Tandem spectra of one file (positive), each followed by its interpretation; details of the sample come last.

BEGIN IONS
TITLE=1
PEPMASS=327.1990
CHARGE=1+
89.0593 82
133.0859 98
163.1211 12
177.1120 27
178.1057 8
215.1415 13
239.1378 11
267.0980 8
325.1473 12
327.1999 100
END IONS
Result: Likely formula C18H30O3S ([M+H]+, ion C18H31O3S+). Likely class: Benzene and substituted derivatives. It comes off at 2.1 min.
Ranked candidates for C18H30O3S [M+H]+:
  Dodecylbenzenesulfonic acid, CCCCCCCCCCCCc1ccc(S(=O)(=O)O)cc1 0.10
  2-dodecylbenzenesulfonic acid, CCCCCCCCCCCCc1ccccc1S(=O)(=O)O 0.03
  something else 0.87

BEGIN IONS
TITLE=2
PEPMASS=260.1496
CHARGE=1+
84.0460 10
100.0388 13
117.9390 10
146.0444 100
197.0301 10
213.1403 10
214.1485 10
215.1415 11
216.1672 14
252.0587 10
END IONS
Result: The ion is C12H22NO5+. It comes off at 2.1 min.
Assigned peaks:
  m/z 100.0388 C4H6NO2+
  m/z 146.0444 C5H8NO4+

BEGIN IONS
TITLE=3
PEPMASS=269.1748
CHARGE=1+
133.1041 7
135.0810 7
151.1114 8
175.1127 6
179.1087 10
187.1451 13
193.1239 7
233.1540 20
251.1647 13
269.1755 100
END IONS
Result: The ion is C15H25O4+. It comes off at 2.2 min.
Assigned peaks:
  m/z 135.0810 C9H11O+
  m/z 151.1114 C10H15O+
  m/z 175.1127 C12H15O+
  m/z 233.1540 C15H21O2+
  m/z 251.1647 C15H23O3+
  m/z 269.1755 C15H25O4+ precursor

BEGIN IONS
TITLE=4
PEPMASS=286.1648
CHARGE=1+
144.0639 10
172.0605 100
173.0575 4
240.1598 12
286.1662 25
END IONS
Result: Likely formula C14H23NO5 ([M+H]+, ion C14H24NO5+). Likely class: Carboxylic acids and derivatives. It comes off at 2.3 min.
Assigned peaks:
  m/z 172.0605 C7H10NO4+
  m/z 240.1598 C13H22NO3+
  m/z 286.1662 C14H24NO5+ precursor

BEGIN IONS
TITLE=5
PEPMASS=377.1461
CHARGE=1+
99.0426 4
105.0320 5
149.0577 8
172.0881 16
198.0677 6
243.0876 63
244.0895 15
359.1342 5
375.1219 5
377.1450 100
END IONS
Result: Riboflavin, Cc1cc2nc3c(=O)[nH]c(=O)nc-3n(CC(O)C(O)C(O)CO)c2cc1C or a close isomer (C17H20N4O6, [M+H]+). Likely class: Pteridines and derivatives. It comes off at 2.3 min.
Ranked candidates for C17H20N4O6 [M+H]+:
  Riboflavin, Cc1cc2nc3c(=O)[nH]c(=O)nc-3n(CC(O)C(O)C(O)CO)c2cc1C 0.48
  Cc1cc2nc(-c3nnco3)c(=O)n(CC(O)C(O)C(O)CO)c2cc1C 0.09
  Cc1cccc2c1nc1c(=O)n(C)c(=O)nc-1n2CC(O)C(O)C(O)CO 0.09
  Cc1cc2nc3[nH]c(=O)n(CC(O)C(O)C(O)CO)c(=O)c3nc2cc1C 0.07
  Cc1cc(CC(O)C(O)C(O)CO)c2nc3[nH]c(=O)[nH]c(=O)c3nc2c1C 0.06
  something else 0.21
Assigned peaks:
  m/z 149.0577 C7H7N3O+•
  m/z 172.0881 C12H12O+•
  m/z 198.0677 C13H10O2+•
  m/z 243.0876 C12H11N4O2+
  m/z 359.1342 C17H19N4O5+
  m/z 377.1450 C17H21N4O6+ precursor

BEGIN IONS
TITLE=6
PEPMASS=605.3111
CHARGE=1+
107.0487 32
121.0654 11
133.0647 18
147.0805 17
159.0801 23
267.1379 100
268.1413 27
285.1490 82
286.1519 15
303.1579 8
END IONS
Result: The ion is C36H45O8+. It comes off at 3.3 min.
Assigned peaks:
  m/z 107.0487 C7H7O+
  m/z 121.0654 C8H9O+
  m/z 133.0647 C9H9O+
  m/z 147.0805 C10H11O+
  m/z 159.0801 C11H11O+
  m/z 267.1379 C18H19O2+
  m/z 285.1490 C18H21O3+

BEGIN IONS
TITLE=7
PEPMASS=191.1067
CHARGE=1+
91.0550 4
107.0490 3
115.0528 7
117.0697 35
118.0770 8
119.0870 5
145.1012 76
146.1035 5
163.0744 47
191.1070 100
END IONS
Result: The ion is C12H15O2+. Possibly formed in the source. It comes off at 3.5 min.
Assigned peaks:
  m/z 91.0550 C7H7+
  m/z 107.0490 C7H7O+
  m/z 117.0697 C9H9+
  m/z 118.0770 C9H10+•
  m/z 145.1012 C11H13+
  m/z 163.0744 C10H11O2+
  m/z 191.1070 C12H15O2+ precursor

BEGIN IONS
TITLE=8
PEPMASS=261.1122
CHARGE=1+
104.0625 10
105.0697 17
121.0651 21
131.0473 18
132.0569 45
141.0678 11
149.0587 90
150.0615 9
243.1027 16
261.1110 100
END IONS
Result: The ion is C15H17O4+. It comes off at 3.5 min.
Assigned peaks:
  m/z 104.0625 C8H8+•
  m/z 105.0697 C8H9+
  m/z 121.0651 C8H9O+
  m/z 132.0569 C9H8O+•
  m/z 149.0587 C9H9O2+
  m/z 261.1110 C15H17O4+ precursor

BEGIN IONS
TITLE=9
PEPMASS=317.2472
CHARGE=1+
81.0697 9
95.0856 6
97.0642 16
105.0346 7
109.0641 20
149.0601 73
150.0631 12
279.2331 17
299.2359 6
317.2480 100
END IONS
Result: Likely formula C21H32O2 ([M+H]+, ion C21H33O2+). Likely class: Steroids and steroid derivatives. It comes off at 5.1 min.
Ranked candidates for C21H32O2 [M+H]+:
  20-hydroxypregn-4-en-3-one, CC(O)C1CCC2C3CCC4=CC(=O)CCC4(C)C3CCC12C 0.34
  Calusterone, CC1CC2=CC(=O)CCC2(C)C2CCC3(C)C(CCC3(C)O)C12 0.08
  C=C1CCC(O)CC1=CC=C1CCCC2(C)C1CCC2C(C)O 0.07
  CC1CC2=CC(=O)CCC2(C)C2CCC3(C)C(O)CCC3C12C 0.07
  Ethyltestosterone, CCC1(O)CCC2C3CCC4=CC(=O)CCC4(C)C3CCC21C 0.04
  something else 0.40
Assigned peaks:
  m/z 81.0697 C6H9+
  m/z 95.0856 C7H11+
  m/z 97.0642 C6H9O+
  m/z 109.0641 C7H9O+
  m/z 149.0601 C9H9O2+
  m/z 299.2359 C21H31O+
  m/z 317.2480 C21H33O2+ precursor

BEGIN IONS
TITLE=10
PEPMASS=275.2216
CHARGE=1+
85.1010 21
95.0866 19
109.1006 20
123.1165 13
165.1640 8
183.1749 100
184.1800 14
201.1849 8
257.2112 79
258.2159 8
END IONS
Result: Lipid MG 12:0 (C15H30O4, [M+H]+); chains and positions are not fixed. It comes off at 5.6 min.
Assigned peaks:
  m/z 85.1010 C6H13+
  m/z 109.1006 C8H13+
  m/z 123.1165 C9H15+
  m/z 165.1640 C12H21+
  m/z 183.1749 C12H23O+
  m/z 201.1849 C12H25O2+
  m/z 257.2112 C15H29O3+

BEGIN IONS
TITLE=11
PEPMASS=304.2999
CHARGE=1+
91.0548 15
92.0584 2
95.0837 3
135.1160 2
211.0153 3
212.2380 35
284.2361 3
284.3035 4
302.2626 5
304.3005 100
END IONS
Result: The ion is C21H38N+. It comes off at 5.6 min.
Assigned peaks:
  m/z 91.0548 C7H7+
  m/z 135.1160 C10H15+
  m/z 212.2380 C14H30N+
  m/z 304.3005 C21H38N+ precursor

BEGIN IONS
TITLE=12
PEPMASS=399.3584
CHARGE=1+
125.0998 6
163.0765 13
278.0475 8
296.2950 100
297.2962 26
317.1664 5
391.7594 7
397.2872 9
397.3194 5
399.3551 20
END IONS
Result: Likely formula C23H46N2O3 ([M+H]+, ion C23H47N2O3+). It comes off at 5.7 min.
Ranked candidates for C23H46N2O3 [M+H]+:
  pendecamaine, CCCCCCCCCCCCCCCC(=O)NCCC[N+](C)(C)CC(=O)[O-] 0.46
  something else 0.54
Assigned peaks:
  m/z 296.2950 C19H38NO+
  m/z 399.3551 C23H47N2O3+ precursor

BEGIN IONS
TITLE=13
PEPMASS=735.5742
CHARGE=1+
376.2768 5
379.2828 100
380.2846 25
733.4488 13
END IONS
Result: The ion is C42H80NaO8+. It comes off at 7.2 min.
Assigned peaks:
  m/z 379.2828 C21H40NaO4+

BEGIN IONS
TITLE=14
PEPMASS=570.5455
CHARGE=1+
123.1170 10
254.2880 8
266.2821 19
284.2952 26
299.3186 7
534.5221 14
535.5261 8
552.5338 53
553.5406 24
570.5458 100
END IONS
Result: Lipid Cer 35:0;O3 (C35H71NO4, [M+H]+); chains and positions are not fixed. It comes off at 9.7 min.
Assigned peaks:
  m/z 123.1170 C9H15+
  m/z 284.2952 C18H38NO+
  m/z 552.5338 C35H70NO3+
  m/z 570.5458 C35H72NO4+ precursor

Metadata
Organism or sample type: Homo sapiens
MS platform: maXis
Preparation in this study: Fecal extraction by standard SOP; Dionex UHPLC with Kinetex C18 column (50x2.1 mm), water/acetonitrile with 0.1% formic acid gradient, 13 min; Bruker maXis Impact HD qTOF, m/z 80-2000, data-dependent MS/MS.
This injection: material: feces
Dataset: Danone fermentation study
